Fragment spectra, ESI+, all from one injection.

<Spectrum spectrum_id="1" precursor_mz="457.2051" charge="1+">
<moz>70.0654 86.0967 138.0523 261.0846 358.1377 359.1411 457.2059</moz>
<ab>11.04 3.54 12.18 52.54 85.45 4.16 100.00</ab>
<label>"C4H8N+" "C5H12N+" "C5H9NNaO2+" "C11H14N2NaO4+" "C16H21N3NaO5+" "" "C21H30N4NaO6+ precursor"</label>
</Spectrum>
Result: C21H30N4NaO6+; most likely C21H30N4O6 as [M+Na]+. No structure assigned. Likely class: Polypeptides. RT 141 s.

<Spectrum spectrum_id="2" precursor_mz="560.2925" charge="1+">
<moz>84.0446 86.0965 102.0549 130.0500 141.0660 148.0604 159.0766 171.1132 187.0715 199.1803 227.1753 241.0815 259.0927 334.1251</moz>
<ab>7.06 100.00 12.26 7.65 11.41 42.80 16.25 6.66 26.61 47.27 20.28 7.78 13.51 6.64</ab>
<label>"C4H6NO+" "C5H12N+" "C4H8NO2+" "C5H8NO3+" "C6H9N2O2+" "C5H10NO4+" "C6H11N2O3+" "C8H15N2O2+" "C7H11N2O4+" "C11H23N2O+" "C12H23N2O2+" "C10H13N2O5+" "C10H15N2O6+" "C12H20N3O8+"</label>
</Spectrum>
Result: C24H42N5O10+; most likely C24H41N5O10 as [M+H]+. No structure assigned. Likely class: Polypeptides. RT 143 s.

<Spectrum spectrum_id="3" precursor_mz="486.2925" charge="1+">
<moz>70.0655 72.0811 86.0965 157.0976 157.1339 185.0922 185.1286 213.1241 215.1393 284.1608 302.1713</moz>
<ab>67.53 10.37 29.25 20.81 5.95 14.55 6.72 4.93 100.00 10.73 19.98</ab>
<label>"C4H8N+" "C4H10N+" "C5H12N+" "C7H13N2O2+" "C8H17N2O+" "C8H13N2O3+" "C9H17N2O2+" "C10H17N2O3+" "C10H19N2O3+" "C13H22N3O4+" "C13H24N3O5+"</label>
</Spectrum>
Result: C22H40N5O7+; most likely C22H39N5O7 as [M+H]+. No structure assigned. Likely class: Polypeptides. RT 146 s.
Chance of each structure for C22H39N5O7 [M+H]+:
- CC(C)CC(NC(=O)C(C)N)C(=O)NC(CO)C(=O)N1CCCC1C(=O)NC(C(=O)O)C(C)C (in silico) 0.06
- CC(C)CC(N)C(=O)NC(C)C(=O)NC(CO)C(=O)N1CCCC1C(=O)NC(C(=O)O)C(C)C (in silico) 0.06
- other 0.88

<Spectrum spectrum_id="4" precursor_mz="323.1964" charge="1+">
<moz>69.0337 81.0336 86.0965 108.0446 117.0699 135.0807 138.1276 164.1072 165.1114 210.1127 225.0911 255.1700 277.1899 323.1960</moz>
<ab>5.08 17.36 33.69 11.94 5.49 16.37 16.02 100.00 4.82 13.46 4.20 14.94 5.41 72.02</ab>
<label>"C4H5O+" "C5H5O+" "C5H12N+" "C6H6NO+" "C9H9+" "C9H11O+" "C9H16N+" "C10H14NO+" "" "C11H16NO3+" "" "C13H23N2O3+" "C16H25N2O2+" "C17H27N2O4+ precursor"</label>
</Spectrum>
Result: Composition C17H27N2O4+; not identified further. Likely class: Carboxylic acids and derivatives. RT 149 s.

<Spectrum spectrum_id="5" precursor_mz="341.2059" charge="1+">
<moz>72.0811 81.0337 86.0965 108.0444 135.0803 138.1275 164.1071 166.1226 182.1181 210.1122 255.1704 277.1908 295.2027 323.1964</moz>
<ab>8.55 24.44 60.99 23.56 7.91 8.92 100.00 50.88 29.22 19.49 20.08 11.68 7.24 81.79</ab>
<label>"C4H10N+" "C5H5O+" "C5H12N+" "C6H6NO+" "C9H11O+" "C9H16N+" "C10H14NO+" "C10H16NO+" "C10H16NO2+" "C11H16NO3+" "C13H23N2O3+" "C16H25N2O2+" "C16H27N2O3+" "C17H27N2O4+"</label>
</Spectrum>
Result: Ion formula probably C17H29N2O5+. RT 149 s.

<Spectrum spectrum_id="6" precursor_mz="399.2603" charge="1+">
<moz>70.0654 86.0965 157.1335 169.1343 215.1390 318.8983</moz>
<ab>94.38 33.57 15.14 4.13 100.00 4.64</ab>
<label>"C4H8N+" "C5H12N+" "C8H17N2O+" "C9H17N2O+" "C10H19N2O3+" ""</label>
</Spectrum>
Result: C19H35N4O5+; most likely C19H34N4O5 as [M+H]+. No structure assigned. Likely class: Polypeptides. RT 152 s.
Chance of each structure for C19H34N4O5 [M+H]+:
- CCC(C)C(NC(=O)C(C)N)C(=O)N1CCCC1C(=O)NC(C(=O)O)C(C)C (in silico) 0.13
- other 0.87

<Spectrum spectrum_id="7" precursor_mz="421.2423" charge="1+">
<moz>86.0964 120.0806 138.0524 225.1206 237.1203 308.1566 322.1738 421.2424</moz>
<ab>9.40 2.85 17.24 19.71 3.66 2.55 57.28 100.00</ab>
<label>"C5H12N+" "C8H10N+" "C5H9NNaO2+" "C9H18N2NaO3+" "" "" "C14H25N3NaO4+" "C19H34N4NaO5+ precursor"</label>
</Spectrum>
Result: C19H34N4NaO5+; most likely C19H34N4O5 as [M+Na]+. No structure assigned. Likely class: Polypeptides. RT 153 s.
Chance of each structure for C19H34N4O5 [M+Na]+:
- CCC(C)C(NC(=O)C(C)N)C(=O)N1CCCC1C(=O)NC(C(=O)O)C(C)C (in silico) 0.06
- CCC(C)C(N)C(=O)NC(C)C(=O)N1CCCC1C(=O)NC(C(=O)O)C(C)C (in silico) 0.05
- CC(C)CC(N)C(=O)NC(C)C(=O)N1CCCC1C(=O)NC(C(=O)O)C(C)C (in silico) 0.03
- other 0.86

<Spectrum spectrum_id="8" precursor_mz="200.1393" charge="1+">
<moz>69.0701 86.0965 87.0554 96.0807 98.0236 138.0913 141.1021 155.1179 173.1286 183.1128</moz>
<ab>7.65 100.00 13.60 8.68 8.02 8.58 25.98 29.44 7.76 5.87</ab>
<label>"C5H9+" "C5H12N+" "C3H7N2O+" "C6H10N+" "C4H4NO2+" "C8H12NO+" "C7H13N2O+" "C8H15N2O+" "C8H17N2O2+" "C9H15N2O2+"</label>
</Spectrum>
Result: Composition C9H18N3O2+; not identified further. Likely class: Carboxylic acids and derivatives. RT 157 s.

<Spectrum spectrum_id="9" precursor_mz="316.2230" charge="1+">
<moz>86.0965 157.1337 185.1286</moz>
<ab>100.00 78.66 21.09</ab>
<label>"C5H12N+" "C8H17N2O+" "C9H17N2O2+"</label>
</Spectrum>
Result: C15H30N3O4+; most likely C15H29N3O4 as [M+H]+. No structure assigned. RT 159 s.
Chance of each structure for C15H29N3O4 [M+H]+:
- Ala-Ile-Ile, CCC(C)C(NC(=O)C(NC(=O)C(C)N)C(C)CC)C(=O)O 0.08
- Ala-Ile-Leu, CCC(C)C(NC(=O)C(C)N)C(=O)NC(CC(C)C)C(=O)O 0.06
- Ala-Leu-Ile, CCC(C)C(NC(=O)C(CC(C)C)NC(=O)C(C)N)C(=O)O 0.05
- Ala-Leu-Leu, CC(C)CC(NC(=O)C(CC(C)C)NC(=O)C(C)N)C(=O)O 0.03
- other 0.78

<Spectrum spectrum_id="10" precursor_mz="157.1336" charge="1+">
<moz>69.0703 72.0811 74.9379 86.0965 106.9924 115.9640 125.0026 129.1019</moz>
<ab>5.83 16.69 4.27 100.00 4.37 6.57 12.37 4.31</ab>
<label>"C5H9+" "C4H10N+" "" "C5H12N+" "" "" "" "C6H13N2O+"</label>
</Spectrum>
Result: Composition C8H17N2O+; not identified further. RT 159 s.

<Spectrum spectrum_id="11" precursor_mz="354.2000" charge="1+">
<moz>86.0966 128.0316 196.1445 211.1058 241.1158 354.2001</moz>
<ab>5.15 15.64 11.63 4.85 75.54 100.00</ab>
<label>"C5H12N+" "C3H7NNaO3+" "C10H18N3O+" "C8H16N2NaO3+" "C9H18N2NaO4+" "C15H29N3NaO5+ precursor"</label>
</Spectrum>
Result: C15H29N3NaO5+; most likely C15H29N3O5 as [M+Na]+. No structure assigned. RT 160 s.
Chance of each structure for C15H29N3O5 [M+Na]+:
- Ile-Ser-Ile, CCC(C)C(N)C(=O)NC(CO)C(=O)NC(C(=O)O)C(C)CC 0.12
- other 0.88

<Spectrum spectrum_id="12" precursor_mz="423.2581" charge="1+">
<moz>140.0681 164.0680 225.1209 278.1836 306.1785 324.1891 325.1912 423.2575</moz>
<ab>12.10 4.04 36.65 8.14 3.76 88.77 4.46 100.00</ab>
<label>"C5H11NNaO2+" "C7H11NNaO2+" "C9H18N2NaO3+" "C13H25N3NaO2+" "C14H25N3NaO3+" "C14H27N3NaO4+" "" "C19H36N4NaO5+ precursor"</label>
</Spectrum>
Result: C19H36N4NaO5+; most likely C19H36N4O5 as [M+Na]+. No structure assigned. RT 160 s.

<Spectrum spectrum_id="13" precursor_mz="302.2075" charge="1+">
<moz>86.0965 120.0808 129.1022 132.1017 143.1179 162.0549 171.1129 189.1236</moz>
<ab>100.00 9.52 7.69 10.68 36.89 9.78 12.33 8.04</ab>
<label>"C5H12N+" "C8H10N+" "C6H13N2O+" "C6H14NO2+" "C7H15N2O+" "C9H8NO2+" "C8H15N2O2+" "C8H17N2O3+"</label>
</Spectrum>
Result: C14H28N3O4+; most likely C14H27N3O4 as [M+H]+. No structure assigned. RT 160 s.

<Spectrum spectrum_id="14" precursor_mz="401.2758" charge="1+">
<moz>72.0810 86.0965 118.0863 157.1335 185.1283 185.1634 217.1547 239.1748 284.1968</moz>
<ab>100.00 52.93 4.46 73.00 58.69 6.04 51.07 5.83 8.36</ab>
<label>"C4H10N+" "C5H12N+" "C5H12NO2+" "C8H17N2O+" "C9H17N2O2+" "" "C10H21N2O3+" "C13H23N2O2+" "C14H26N3O3+"</label>
</Spectrum>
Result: C19H37N4O5+; most likely C19H36N4O5 as [M+H]+. No structure assigned. Likely class: Polypeptides. RT 160 s.
Chance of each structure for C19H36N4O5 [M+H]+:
- CCC(C)C(NC(=O)C(C)N)C(=O)NC(C(=O)NC(C(=O)O)C(C)C)C(C)C 0.29
- CC(C)CC(NC(=O)C(C)N)C(=O)NC(C(=O)NC(C(=O)O)C(C)C)C(C)C (in silico) 0.03
- other 0.68

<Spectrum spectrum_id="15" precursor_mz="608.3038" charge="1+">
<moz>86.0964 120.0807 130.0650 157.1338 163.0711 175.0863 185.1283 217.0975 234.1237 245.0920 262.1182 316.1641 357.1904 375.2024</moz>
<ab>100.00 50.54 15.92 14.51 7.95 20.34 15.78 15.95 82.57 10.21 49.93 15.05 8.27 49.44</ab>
<label>"C5H12N+" "C8H10N+" "C9H8N+" "C8H17N2O+" "C5H11N2O4+" "C10H11N2O+" "C9H17N2O2+" "C12H13N2O2+" "C12H16N3O2+" "C13H13N2O3+" "C13H16N3O3+" "" "C18H29O7+" ""</label>
</Spectrum>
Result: C27H42N7O9+; most likely C27H41N7O9 as [M+H]+. No structure assigned. Likely class: Polypeptides. RT 162 s.

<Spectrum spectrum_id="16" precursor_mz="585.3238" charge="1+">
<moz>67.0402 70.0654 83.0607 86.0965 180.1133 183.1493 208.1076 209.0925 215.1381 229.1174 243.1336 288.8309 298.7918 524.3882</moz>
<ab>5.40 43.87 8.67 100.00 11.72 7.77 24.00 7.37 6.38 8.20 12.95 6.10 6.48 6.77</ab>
<label>"" "C4H8N+" "C4H7N2+" "C5H12N+" "C9H14N3O+" "C10H19N2O+" "C10H14N3O2+" "C10H13N2O3+" "C10H19N2O3+" "C10H17N2O4+" "C11H19N2O4+" "" "" ""</label>
</Spectrum>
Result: C26H45N6O9+; most likely C26H44N6O9 as [M+H]+. No structure assigned. Likely class: Polypeptides. RT 162 s.
Chance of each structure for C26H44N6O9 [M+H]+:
- CC(C)CC(NC(=O)C1CCCN1C(=O)C(N)CCC(N)=O)C(=O)NC(CCC(=O)O)C(=O)NC(C(=O)O)C(C)C (in silico) 0.15
- other 0.85

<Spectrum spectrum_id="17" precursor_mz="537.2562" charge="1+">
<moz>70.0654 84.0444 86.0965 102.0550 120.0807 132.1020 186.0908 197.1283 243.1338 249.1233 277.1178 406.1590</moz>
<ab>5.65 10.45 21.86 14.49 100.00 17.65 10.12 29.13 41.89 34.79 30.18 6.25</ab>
<label>"C4H8N+" "C4H6NO+" "C5H12N+" "C4H8NO2+" "C8H10N+" "C6H14NO2+" "C12H12NO+" "C10H17N2O2+" "C11H19N2O4+" "C13H17N2O3+" "C14H17N2O4+" ""</label>
</Spectrum>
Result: C25H37N4O9+; most likely C25H36N4O9 as [M+H]+. No structure assigned. Likely class: Polypeptides. RT 166 s.
Chance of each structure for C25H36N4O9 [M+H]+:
- CCC(C)C(NC(=O)C(CCC(=O)O)NC(=O)C(CCC(=O)O)NC(=O)C(N)Cc1ccccc1)C(=O)O 0.11
- CC(C)CC(NC(=O)C(CCC(=O)O)NC(=O)C(Cc1ccccc1)NC(=O)C(N)CCC(=O)O)C(=O)O (in silico) 0.05
- CCC(C)C(NC(=O)C(CCC(=O)O)NC(=O)C(Cc1ccccc1)NC(=O)C(N)CCC(=O)O)C(=O)O (in silico) 0.03
- CC(C)CC(NC(=O)C(CCC(=O)O)NC(=O)C(CCC(=O)O)NC(=O)C(N)Cc1ccccc1)C(=O)O (in silico) 0.03
- other 0.78

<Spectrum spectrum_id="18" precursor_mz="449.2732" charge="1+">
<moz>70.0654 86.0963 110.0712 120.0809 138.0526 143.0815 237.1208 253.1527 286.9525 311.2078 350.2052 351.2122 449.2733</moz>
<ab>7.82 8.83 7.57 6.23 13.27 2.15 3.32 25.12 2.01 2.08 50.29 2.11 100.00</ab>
<label>"C4H8N+" "C5H12N+" "C5H8N3+" "C8H10N+" "C5H9NNaO2+" "C6H11N2O2+" "C10H18N2NaO3+" "C11H22N2NaO3+" "" "C15H27N4O3+" "C16H29N3NaO4+" "" "C21H38N4NaO5+ precursor"</label>
</Spectrum>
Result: C21H38N4NaO5+; most likely C21H38N4O5 as [M+Na]+. No structure assigned. RT 166 s.
Chance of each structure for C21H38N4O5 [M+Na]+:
- CCC(C)C(NC(=O)C(N)C(C)C)C(=O)N1CCCC1C(=O)NC(C(=O)O)C(C)C (in silico) 0.06
- CCC(C)C(N)C(=O)NC(C(=O)N1CCCC1C(=O)NC(C(=O)O)C(C)C)C(C)C (in silico) 0.04
- CC(C)CC(NC(=O)C(N)C(C)C)C(=O)N1CCCC1C(=O)NC(C(=O)O)C(C)C 0.04
- other 0.86

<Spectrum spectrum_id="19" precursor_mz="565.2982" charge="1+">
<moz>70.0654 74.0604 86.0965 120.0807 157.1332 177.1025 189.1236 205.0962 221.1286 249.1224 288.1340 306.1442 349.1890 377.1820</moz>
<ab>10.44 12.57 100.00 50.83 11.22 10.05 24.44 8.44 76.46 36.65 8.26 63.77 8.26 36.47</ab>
<label>"C4H8N+" "C3H8NO+" "C5H12N+" "C8H10N+" "C8H17N2O+" "C10H13N2O+" "C8H17N2O3+" "" "C12H17N2O2+" "" "C15H18N3O3+" "C15H20N3O4+" "" "C18H25N4O5+"</label>
</Spectrum>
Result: C26H41N6O8+; most likely C26H40N6O8 as [M+H]+. No structure assigned. Likely class: Polypeptides. RT 167 s.

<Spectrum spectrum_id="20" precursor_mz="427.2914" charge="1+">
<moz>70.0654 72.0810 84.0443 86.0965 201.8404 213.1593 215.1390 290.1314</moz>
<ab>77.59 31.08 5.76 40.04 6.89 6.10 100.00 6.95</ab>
<label>"C4H8N+" "C4H10N+" "C4H6NO+" "C5H12N+" "" "C11H21N2O2+" "C10H19N2O3+" ""</label>
</Spectrum>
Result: C21H39N4O5+; most likely C21H38N4O5 as [M+H]+. No structure assigned. Likely class: Polypeptides. RT 167 s.
Chance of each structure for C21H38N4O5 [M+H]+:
- CC(C)CC(NC(=O)C(N)C(C)C)C(=O)N1CCCC1C(=O)NC(C(=O)O)C(C)C 0.15
- CCC(C)C(NC(=O)C(N)C(C)C)C(=O)N1CCCC1C(=O)NC(C(=O)O)C(C)C (in silico) 0.07
- other 0.78

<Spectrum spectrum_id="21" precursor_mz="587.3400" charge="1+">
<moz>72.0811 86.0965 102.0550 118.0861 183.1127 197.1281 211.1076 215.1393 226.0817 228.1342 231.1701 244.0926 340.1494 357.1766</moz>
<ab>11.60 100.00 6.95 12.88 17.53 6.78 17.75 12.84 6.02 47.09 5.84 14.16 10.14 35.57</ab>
<label>"C4H10N+" "C5H12N+" "C4H8NO2+" "C5H12NO2+" "C9H15N2O2+" "C10H17N2O2+" "C10H15N2O3+" "C10H19N2O3+" "C9H12N3O4+" "C10H18N3O3+" "C11H23N2O3+" "C9H14N3O5+" "C15H22N3O6+" "C15H25N4O6+"</label>
</Spectrum>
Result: C26H47N6O9+; most likely C26H46N6O9 as [M+H]+. No structure assigned. Likely class: Polypeptides. RT 170 s.

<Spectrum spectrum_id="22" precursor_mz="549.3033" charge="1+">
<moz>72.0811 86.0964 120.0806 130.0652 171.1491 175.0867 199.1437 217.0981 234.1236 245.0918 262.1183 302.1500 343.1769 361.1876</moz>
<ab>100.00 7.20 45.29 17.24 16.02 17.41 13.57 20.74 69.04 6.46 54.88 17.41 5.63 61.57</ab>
<label>"C4H10N+" "C5H12N+" "C8H10N+" "C9H8N+" "C9H19N2O+" "C10H11N2O+" "C10H19N2O2+" "C12H13N2O2+" "C12H16N3O2+" "C13H13N2O3+" "C13H16N3O3+" "C16H20N3O3+" "C18H23N4O3+" "C18H25N4O4+"</label>
</Spectrum>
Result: C26H41N6O7+; most likely C26H40N6O7 as [M+H]+. No structure assigned. RT 171 s.
Chance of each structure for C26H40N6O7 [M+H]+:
- CC(NC(=O)C(NC(=O)C(NC(=O)C(Cc1ccccc1)NC(=O)C(N)CC(N)=O)C(C)C)C(C)C)C(=O)O (in silico) 0.20
- CC(C)CC(NC(=O)C(NC(=O)C(Cc1ccccc1)NC(=O)C(N)CC(N)=O)C(C)C)C(=O)NCC(=O)O (in silico) 0.03
- other 0.77

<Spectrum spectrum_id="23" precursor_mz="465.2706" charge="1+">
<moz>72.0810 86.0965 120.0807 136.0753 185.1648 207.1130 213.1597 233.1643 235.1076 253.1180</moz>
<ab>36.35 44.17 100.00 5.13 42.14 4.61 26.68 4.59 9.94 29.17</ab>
<label>"C4H10N+" "C5H12N+" "C8H10N+" "C8H10NO+" "C10H21N2O+" "C11H15N2O2+" "C11H21N2O2+" "C14H21N2O+" "C12H15N2O3+" "C12H17N2O4+"</label>
</Spectrum>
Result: Composition C23H37N4O6+; not identified further. Likely class: Polypeptides. RT 173 s.

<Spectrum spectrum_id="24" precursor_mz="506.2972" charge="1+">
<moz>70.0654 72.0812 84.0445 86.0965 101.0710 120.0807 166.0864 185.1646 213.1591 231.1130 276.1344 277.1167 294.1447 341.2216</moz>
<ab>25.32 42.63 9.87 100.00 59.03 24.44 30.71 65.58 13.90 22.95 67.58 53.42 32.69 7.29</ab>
<label>"C4H8N+" "C4H10N+" "C4H6NO+" "C5H12N+" "C4H9N2O+" "C8H10N+" "C9H12NO2+" "C10H21N2O+" "C11H21N2O2+" "C13H15N2O2+" "C14H18N3O3+" "C12H15N5O3+•" "C14H20N3O4+" "C21H29N2O2+"</label>
</Spectrum>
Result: C25H40N5O6+; most likely C25H39N5O6 as [M+H]+. No structure assigned. Likely class: Polypeptides. RT 177 s.
Chance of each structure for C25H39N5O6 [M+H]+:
- CCC(C)C(N)C(=O)NC(C(=O)NC(CCC(N)=O)C(=O)NC(Cc1ccccc1)C(=O)O)C(C)C (in silico) 0.20
- other 0.80

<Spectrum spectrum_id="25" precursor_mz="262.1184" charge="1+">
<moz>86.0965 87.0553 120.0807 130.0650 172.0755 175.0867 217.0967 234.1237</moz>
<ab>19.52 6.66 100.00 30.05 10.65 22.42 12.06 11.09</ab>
<label>"C5H12N+" "C3H7N2O+" "C8H10N+" "C9H8N+" "C11H10NO+" "C10H11N2O+" "C12H13N2O2+" "C12H16N3O2+"</label>
</Spectrum>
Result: Ion formula probably C13H16N3O3+. Likely class: Carboxylic acids and derivatives. RT 177 s.

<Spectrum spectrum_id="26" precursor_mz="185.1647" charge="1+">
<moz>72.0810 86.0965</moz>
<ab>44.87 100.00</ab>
<label>"C4H10N+" "C5H12N+"</label>
</Spectrum>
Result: Composition C10H21N2O+; not identified further. Likely class: Carboxylic acids and derivatives. Possibly an in-source product of scan 24. RT 177 s.

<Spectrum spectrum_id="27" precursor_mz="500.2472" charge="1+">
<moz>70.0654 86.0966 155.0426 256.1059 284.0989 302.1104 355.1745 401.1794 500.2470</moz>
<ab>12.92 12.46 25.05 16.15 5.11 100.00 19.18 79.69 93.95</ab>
<label>"C4H8N+" "C5H12N+" "C4H8N2NaO3+" "C12H15N3NaO2+" "C10H14N5O5+" "" "C17H24N4NaO3+" "C18H26N4NaO5+" "C23H35N5NaO6+ precursor"</label>
</Spectrum>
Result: C23H35N5NaO6+; most likely C23H35N5O6 as [M+Na]+. No structure assigned. Likely class: Polypeptides. RT 178 s.
Chance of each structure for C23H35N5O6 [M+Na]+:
- CC(C)C(NC(=O)C(NC(=O)C(Cc1ccccc1)NC(=O)C(N)CC(N)=O)C(C)C)C(=O)O (in silico) 0.17
- other 0.83

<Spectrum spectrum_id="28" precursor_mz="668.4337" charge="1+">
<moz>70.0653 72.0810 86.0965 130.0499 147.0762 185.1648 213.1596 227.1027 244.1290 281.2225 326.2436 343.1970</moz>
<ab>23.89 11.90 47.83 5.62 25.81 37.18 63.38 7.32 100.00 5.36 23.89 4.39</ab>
<label>"C4H8N+" "C4H10N+" "C5H12N+" "C5H8NO3+" "C5H11N2O3+" "C10H21N2O+" "C11H21N2O2+" "C10H15N2O4+" "C10H18N3O4+" "C16H29N2O2+" "C17H32N3O3+" "C15H27N4O5+"</label>
</Spectrum>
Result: Composition C32H58N7O8+; not identified further. RT 179 s.

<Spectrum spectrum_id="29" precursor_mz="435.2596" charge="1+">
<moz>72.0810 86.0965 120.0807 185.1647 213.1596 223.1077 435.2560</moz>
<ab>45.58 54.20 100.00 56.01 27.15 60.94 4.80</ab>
<label>"C4H10N+" "C5H12N+" "C8H10N+" "C10H21N2O+" "C11H21N2O2+" "C11H15N2O3+" "C22H35N4O5+ precursor"</label>
</Spectrum>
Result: C22H35N4O5+; most likely C22H34N4O5 as [M+H]+. No structure assigned. Likely class: Polypeptides. RT 180 s.
Chance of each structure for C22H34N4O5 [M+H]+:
- CC(C)CC(NC(=O)C(N)C(C)C)C(=O)NC(Cc1ccccc1)C(=O)NCC(=O)O (in silico) 0.12
- CCC(C)C(NC(=O)C(N)C(C)C)C(=O)NC(Cc1ccccc1)C(=O)NCC(=O)O (in silico) 0.03
- other 0.85

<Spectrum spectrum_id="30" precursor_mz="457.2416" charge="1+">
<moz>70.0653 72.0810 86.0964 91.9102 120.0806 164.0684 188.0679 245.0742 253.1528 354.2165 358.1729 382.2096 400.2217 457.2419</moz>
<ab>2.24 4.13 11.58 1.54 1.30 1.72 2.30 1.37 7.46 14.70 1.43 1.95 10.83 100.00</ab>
<label>"C4H8N+" "C4H10N+" "C5H12N+" "" "C8H10N+" "C7H11NNaO2+" "C9H11NNaO2+" "" "C11H22N2NaO3+" "" "C17H25N3NaO4+" "C20H29N3NaO3+" "" "C22H34N4NaO5+ precursor"</label>
</Spectrum>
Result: C22H34N4NaO5+; most likely C22H34N4O5 as [M+Na]+. No structure assigned. Likely class: Polypeptides. RT 180 s.
Chance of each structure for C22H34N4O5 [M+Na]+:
- CCC(C)C(N)C(=O)NC(C(=O)NC(Cc1ccccc1)C(=O)NCC(=O)O)C(C)C (in silico) 0.05
- CC(C)CC(N)C(=O)NC(C(=O)NC(Cc1ccccc1)C(=O)NCC(=O)O)C(C)C (in silico) 0.04
- CCC(C)C(NC(=O)C(N)C(C)C)C(=O)NC(Cc1ccccc1)C(=O)NCC(=O)O (in silico) 0.03
- other 0.88

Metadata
Species: Mus musculus
Instrument: Q Exactive
Preparation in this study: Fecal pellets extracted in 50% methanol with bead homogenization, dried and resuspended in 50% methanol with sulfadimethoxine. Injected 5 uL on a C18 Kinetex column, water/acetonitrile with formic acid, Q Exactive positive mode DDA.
Setting: chronic disruption of rhythms
Time: day 48
Treatment: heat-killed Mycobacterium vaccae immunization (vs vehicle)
Social defeat: SD
Method: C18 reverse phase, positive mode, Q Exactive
Strain: C57BL/6N
Material: feces
Latitude and longitude as deposited: 40.10 N, 107.25 W
Title: ONR Primary - Stool
Accession: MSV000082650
